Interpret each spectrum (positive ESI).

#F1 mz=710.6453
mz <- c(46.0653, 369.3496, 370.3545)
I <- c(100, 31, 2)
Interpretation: Formula C47H83NO3 ([M+H]+), rings plus double bonds: 7. No structure assigned.
Fragment ions: 369.3496 C27H45+ | 46.0653 C2H8N+

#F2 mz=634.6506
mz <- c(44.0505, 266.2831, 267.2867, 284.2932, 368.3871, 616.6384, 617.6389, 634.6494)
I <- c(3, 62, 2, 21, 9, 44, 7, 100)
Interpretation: The ion is C42H84NO2+.
Fragment ions: 634.6494 C42H84NO2+ precursor | 616.6384 C42H82NO+ loss of H2O | 368.3871 C24H50NO+ | 284.2932 C18H38NO+ | 266.2831 C18H36N+

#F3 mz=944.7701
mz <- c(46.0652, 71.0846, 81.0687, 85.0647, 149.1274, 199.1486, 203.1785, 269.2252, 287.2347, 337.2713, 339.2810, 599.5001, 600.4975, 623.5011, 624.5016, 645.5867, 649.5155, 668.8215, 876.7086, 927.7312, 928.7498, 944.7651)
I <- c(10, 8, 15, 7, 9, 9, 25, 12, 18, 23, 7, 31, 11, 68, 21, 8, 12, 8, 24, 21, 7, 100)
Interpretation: The ion is C61H102NO6+.
Fragment ions: 944.7651 C61H102NO6+ precursor | 928.7498 C61H100O6+• | 876.7086 C56H94NO6+ loss of C5H8 | 649.5155 C43H69O4+ | 623.5011 C41H67O4+ | 600.4975 C38H66NO4+ | 599.5001 C39H67O4+ | 269.2252 C20H29+ | 203.1785 C15H23+ | 199.1486 C15H19+ | 85.0647 C5H9O+ | 81.0687 C6H9+ | 71.0846 C5H11+

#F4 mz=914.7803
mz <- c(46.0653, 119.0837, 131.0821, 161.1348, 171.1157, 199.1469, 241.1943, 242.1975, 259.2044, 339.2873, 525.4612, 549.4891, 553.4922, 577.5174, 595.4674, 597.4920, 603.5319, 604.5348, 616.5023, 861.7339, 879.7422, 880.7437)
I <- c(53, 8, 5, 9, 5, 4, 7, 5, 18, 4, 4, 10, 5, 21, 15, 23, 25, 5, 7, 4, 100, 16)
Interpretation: The ion is C57H104NO7+.
Fragment ions: 879.7422 C57H99O6+ loss of H2O + NH3 | 603.5319 C39H71O4+ | 577.5174 C37H69O4+ | 339.2873 C21H39O3+ | 259.2044 C18H27O+ | 241.1943 C18H25+ | 171.1157 C13H15+

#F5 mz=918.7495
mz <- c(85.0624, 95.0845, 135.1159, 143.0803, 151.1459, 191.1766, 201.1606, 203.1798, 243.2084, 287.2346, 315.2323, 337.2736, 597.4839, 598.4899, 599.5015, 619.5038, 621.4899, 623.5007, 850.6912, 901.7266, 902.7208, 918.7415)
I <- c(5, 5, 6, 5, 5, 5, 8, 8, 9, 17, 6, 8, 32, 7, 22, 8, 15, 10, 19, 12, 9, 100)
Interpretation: Level 4: C59H100NO6+.
Fragment ions: 918.7415 C59H100NO6+ precursor | 902.7208 C58H96NO6+ loss of CH4 | 901.7266 C59H97O6+ loss of NH3 | 850.6912 C54H92NO6+ loss of C5H8 | 623.5007 C41H67O4+ | 599.5015 C39H67O4+ | 597.4839 C39H65O4+ | 337.2736 C21H37O3+ | 315.2323 C21H31O2+ | 203.1798 C15H23+ | 135.1159 C10H15+ | 95.0845 C7H11+

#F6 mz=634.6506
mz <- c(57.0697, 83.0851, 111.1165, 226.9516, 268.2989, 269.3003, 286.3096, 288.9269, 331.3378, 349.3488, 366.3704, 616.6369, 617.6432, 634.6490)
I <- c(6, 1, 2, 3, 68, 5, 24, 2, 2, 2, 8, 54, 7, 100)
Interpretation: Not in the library, but it fragments like Cer 42:1;O2 offset by -15.9949 = -O. Likely C42H83NO2, observed as [M+H]+. The scaffold is a hypothesis. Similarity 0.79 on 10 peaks.
Fragment ions: 634.6490 C42H84NO2+ precursor | 616.6369 C42H82NO+ loss of H2O | 286.3096 C18H40NO+ | 268.2989 C18H38N+ | 111.1165 C8H15+

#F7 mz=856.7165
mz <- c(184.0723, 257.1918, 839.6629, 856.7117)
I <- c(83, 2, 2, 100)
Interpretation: ether phosphatidylcholine; PC O-42:2; C50H98NO7P; [M+H]+.
Fragment ions: 856.7117 C50H99NO7P+ precursor | 184.0723 C5H15NO4P+

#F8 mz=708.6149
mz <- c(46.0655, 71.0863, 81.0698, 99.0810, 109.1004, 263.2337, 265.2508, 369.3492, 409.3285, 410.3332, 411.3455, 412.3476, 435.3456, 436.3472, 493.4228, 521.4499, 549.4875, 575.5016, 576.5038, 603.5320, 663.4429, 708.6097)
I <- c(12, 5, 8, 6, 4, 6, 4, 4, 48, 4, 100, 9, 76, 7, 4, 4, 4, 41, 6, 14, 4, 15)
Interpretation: The ion is C43H82NO6+.
Fragment ions: 708.6097 C43H82NO6+ precursor | 603.5320 C39H71O4+ | 575.5016 C37H67O4+ | 435.3456 C27H47O4+ | 411.3455 C25H47O4+ | 409.3285 C25H45O4+ | 265.2508 C18H33O+ | 99.0810 C6H11O+ | 81.0698 C6H9+ | 71.0863 C5H11+

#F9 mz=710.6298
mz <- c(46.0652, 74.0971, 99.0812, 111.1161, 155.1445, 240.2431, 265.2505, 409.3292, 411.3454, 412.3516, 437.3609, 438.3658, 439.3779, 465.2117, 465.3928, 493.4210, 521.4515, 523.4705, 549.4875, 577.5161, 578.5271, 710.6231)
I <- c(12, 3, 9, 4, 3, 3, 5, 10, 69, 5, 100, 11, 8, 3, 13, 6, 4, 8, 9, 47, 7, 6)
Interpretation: The ion is C43H84NO6+.
Fragment ions: 710.6231 C43H84NO6+ precursor | 578.5271 C40H68NO+ | 577.5161 C37H69O4+ | 549.4875 C35H65O4+ | 523.4705 C33H63O4+ | 465.3928 C29H53O4+ | 439.3779 C27H51O4+ | 437.3609 C27H49O4+ | 411.3454 C25H47O4+ | 409.3292 C25H45O4+ | 111.1161 C8H15+ | 99.0812 C6H11O+

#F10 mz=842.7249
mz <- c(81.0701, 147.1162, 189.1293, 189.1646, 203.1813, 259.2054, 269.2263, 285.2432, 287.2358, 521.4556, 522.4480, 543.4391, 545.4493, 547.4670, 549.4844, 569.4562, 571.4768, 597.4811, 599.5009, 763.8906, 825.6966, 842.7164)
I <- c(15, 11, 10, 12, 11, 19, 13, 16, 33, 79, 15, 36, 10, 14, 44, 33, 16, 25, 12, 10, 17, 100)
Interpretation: The ion is C53H96NO6+.
Fragment ions: 842.7164 C53H96NO6+ precursor | 825.6966 C53H93O6+ loss of NH3 | 599.5009 C39H67O4+ | 569.4562 C37H61O4+ | 549.4844 C35H65O4+ | 543.4391 C35H59O4+ | 521.4556 C33H61O4+ | 287.2358 C20H31O+ | 285.2432 C20H31N+• | 269.2263 C20H29+ | 259.2054 C18H27O+ | 147.1162 C11H15+ | 81.0701 C6H9+

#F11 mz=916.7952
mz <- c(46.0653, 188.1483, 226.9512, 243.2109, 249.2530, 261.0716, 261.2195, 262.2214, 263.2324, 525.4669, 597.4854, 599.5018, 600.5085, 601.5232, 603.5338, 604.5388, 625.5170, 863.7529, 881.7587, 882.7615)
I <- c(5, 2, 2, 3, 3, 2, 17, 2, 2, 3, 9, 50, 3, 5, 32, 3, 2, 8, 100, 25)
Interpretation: Ion formula probably C57H106NO7+.
Fragment ions: 881.7587 C57H101O6+ loss of H2O + NH3 | 603.5338 C39H71O4+ | 599.5018 C39H67O4+

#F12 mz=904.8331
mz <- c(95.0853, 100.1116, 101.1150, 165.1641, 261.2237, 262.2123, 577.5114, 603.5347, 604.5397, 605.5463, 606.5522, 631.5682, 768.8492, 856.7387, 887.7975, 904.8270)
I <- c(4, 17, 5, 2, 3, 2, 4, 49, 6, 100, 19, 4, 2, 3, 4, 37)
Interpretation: The ion is C57H110NO6+. Likely class: Glycerolipids.
Fragment ions: 904.8270 C57H110NO6+ precursor | 605.5463 C39H73O4+ | 603.5347 C39H71O4+ | 95.0853 C7H11+

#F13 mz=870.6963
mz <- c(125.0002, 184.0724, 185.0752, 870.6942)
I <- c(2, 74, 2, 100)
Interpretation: PC 42:2, C50H96NO8P, [M+H]+; phosphatidylcholine by its class-specific fragments. Only the total of carbons and double bonds is known.
Fragment ions: 870.6942 C50H97NO8P+ precursor | 184.0724 C5H15NO4P+

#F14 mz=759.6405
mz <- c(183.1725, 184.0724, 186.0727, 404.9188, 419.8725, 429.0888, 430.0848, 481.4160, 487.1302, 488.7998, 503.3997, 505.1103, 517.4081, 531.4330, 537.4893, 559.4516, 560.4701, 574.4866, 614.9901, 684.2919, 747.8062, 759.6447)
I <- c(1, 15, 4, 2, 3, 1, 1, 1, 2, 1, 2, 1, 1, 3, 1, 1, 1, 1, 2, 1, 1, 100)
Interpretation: Lipid: SM 38:1;O2 (C43H87N2O6P, [M+H]+). Sum composition; the individual chains are not resolved.
Fragment ions: 759.6447 C43H88N2O6P+ precursor | 184.0724 C5H15NO4P+

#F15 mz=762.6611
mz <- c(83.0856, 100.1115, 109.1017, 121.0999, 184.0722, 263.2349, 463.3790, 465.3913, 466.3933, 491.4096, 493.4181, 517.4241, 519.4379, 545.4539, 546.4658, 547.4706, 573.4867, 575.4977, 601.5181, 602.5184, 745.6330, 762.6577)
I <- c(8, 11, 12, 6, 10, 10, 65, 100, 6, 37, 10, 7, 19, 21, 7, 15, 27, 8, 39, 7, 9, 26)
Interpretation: The ion is C47H88NO6+. Likely class: Glycerolipids.
Fragment ions: 762.6577 C47H88NO6+ precursor | 745.6330 C47H85O6+ loss of NH3 | 601.5181 C39H69O4+ | 573.4867 C37H65O4+ | 547.4706 C35H63O4+ | 545.4539 C35H61O4+ | 519.4379 C33H59O4+ | 517.4241 C33H57O4+ | 491.4096 C31H55O4+ | 465.3913 C29H53O4+ | 463.3790 C29H51O4+ | 184.0722 C9H12O4+• | 109.1017 C8H13+ | 83.0856 C6H11+

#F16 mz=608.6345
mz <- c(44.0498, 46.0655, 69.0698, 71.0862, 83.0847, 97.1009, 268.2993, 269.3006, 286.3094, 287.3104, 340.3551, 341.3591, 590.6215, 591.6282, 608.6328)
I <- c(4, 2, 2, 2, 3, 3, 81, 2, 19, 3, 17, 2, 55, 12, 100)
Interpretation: C40H82NO2+; most likely C40H81NO2 as [M+H]+. No structure assigned. Likely class: Fatty Acyls.
Possible structures for C40H81NO2 [M+H]+ (probability): N-[(2S,3R)-3-hydroxyoctadecan-2-yl]docosanamide, CCCCCCCCCCCCCCCCCCCCCC(=O)NC(C)C(O)CCCCCCCCCCCCCCC (30%) | CCCCCCCCCCCCCCCCCCCCCC(=O)NC(CO)CCCCCCCCCCCCCCCC (in silico) (5%) | none of these (65%)
Fragment ions: 608.6328 C40H82NO2+ precursor | 590.6215 C40H80NO+ loss of H2O | 340.3551 C22H46NO+ | 286.3094 C18H40NO+ | 268.2993 C18H38N+ | 97.1009 C7H13+ | 44.0498 C2H6N+

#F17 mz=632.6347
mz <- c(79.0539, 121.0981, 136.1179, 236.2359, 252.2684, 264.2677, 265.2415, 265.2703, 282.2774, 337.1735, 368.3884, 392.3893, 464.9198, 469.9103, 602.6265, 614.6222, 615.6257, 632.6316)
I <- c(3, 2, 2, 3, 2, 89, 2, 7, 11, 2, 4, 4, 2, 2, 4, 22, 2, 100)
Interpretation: The ion is C42H82NO2+.
Fragment ions: 632.6316 C42H82NO2+ precursor | 614.6222 C42H80NO+ loss of H2O | 392.3893 C26H50NO+ | 368.3884 C24H50NO+ | 282.2774 C18H36NO+ | 264.2677 C18H34N+

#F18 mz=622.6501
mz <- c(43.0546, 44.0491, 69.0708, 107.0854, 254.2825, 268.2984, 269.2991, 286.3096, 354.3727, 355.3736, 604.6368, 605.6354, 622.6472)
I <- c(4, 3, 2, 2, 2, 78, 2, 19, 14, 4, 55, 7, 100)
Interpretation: C41H84NO2+; most likely C41H83NO2 as [M+H]+. No structure assigned.
Possible structures for C41H83NO2 [M+H]+ (probability): CCCCCCCCCCCCCCCCCCCCCCC(=O)NC(C)C(O)CCCCCCCCCCCCCCC (in silico) (19%) | none of these (81%)
Fragment ions: 622.6472 C41H84NO2+ precursor | 604.6368 C41H82NO+ loss of H2O | 354.3727 C23H48NO+ | 286.3096 C18H40NO+ | 268.2984 C18H38N+ | 43.0546 C3H7+

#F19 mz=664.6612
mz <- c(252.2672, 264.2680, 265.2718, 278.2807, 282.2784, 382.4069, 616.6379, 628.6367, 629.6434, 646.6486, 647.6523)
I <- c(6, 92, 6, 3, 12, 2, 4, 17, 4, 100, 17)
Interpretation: ceramide; Cer 18:1;O2/25:0; C43H85NO3; [M+H]+.
Fragment ions: 646.6486 C43H84NO2+ loss of H2O | 628.6367 C43H82NO+ loss of 2 H2O | 282.2784 C18H36NO+ | 264.2680 C18H34N+ | 252.2672 C17H34N+

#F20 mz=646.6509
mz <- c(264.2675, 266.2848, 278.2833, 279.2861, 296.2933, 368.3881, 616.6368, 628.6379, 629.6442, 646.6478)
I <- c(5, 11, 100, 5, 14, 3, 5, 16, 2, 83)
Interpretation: The ion is C43H84NO2+.
Fragment ions: 646.6478 C43H84NO2+ precursor | 628.6379 C43H82NO+ loss of H2O | 616.6368 C42H82NO+ loss of CH2O | 296.2933 C19H38NO+ | 278.2833 C19H36N+ | 264.2675 C18H34N+

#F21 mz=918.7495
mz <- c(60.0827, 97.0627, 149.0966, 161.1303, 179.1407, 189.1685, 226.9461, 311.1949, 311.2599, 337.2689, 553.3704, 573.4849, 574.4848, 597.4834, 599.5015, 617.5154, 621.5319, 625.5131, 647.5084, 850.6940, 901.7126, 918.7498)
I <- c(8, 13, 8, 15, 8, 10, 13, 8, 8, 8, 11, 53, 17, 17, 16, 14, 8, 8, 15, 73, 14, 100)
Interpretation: Formula only (level 4): ion C59H100NO6+; adduct uncertain.
Fragment ions: 918.7498 C59H100NO6+ precursor | 647.5084 C39H69NO6+• | 621.5319 C38H71NO5+• | 617.5154 C42H67NO2+• | 599.5015 C39H67O4+ | 573.4849 C37H65O4+ | 311.2599 C22H33N+• | 149.0966 C10H13O+

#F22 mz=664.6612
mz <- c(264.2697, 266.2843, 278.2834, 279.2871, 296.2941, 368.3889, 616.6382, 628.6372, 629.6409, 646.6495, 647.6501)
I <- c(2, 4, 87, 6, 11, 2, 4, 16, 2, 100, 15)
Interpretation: C43H86NO3+; most likely C43H85NO3 as [M+H]+. No structure assigned. Likely class: Sphingolipids.
Fragment ions: 646.6495 C43H84NO2+ loss of H2O | 628.6372 C43H82NO+ loss of 2 H2O | 296.2941 C19H38NO+ | 278.2834 C19H36N+

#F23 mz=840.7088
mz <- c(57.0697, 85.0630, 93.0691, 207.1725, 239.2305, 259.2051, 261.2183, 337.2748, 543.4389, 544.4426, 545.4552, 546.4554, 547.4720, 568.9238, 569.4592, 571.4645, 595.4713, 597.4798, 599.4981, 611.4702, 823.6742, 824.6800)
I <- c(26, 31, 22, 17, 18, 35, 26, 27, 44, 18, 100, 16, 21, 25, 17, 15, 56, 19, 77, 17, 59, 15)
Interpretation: The ion is best explained as C53H94NO6+.
Fragment ions: 595.4713 C39H63O4+ | 547.4720 C35H63O4+ | 545.4552 C35H61O4+ | 543.4389 C35H59O4+ | 337.2748 C24H35N+• | 259.2051 C18H27O+ | 93.0691 C7H9+ | 57.0697 C4H9+

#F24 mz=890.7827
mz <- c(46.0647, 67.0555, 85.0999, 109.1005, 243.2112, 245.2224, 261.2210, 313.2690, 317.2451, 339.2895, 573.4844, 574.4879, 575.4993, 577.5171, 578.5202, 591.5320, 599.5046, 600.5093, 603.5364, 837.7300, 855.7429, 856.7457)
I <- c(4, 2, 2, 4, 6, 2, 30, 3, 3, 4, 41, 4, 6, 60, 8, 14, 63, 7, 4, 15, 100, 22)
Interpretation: C55H104NO7+; most likely C55H100O7 as [M+NH4]+. No structure assigned.
Fragment ions: 855.7429 C55H99O6+ loss of H2O + NH3 | 837.7300 C55H97O5+ loss of 2 H2O + NH3 | 591.5320 C38H71O4+ | 577.5171 C37H69O4+ | 573.4844 C37H65O4+ | 261.2210 C18H29O+ | 243.2112 C18H27+

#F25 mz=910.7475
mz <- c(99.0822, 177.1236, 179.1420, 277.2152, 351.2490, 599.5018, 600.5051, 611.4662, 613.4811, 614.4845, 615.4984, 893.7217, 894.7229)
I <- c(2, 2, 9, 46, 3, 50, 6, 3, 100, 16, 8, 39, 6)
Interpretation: C57H96O7, [M+NH4]+: TG 54:7;O or an isomer (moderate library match). Sum composition; the individual chains are not resolved. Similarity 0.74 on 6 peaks.
Fragment ions: 613.4811 C39H65O5+ | 611.4662 C39H63O5+ | 599.5018 C39H67O4+ | 277.2152 C18H29O2+

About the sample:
Source: Homo sapiens
Instrument: 6545 Q-TOF LC/MS
Data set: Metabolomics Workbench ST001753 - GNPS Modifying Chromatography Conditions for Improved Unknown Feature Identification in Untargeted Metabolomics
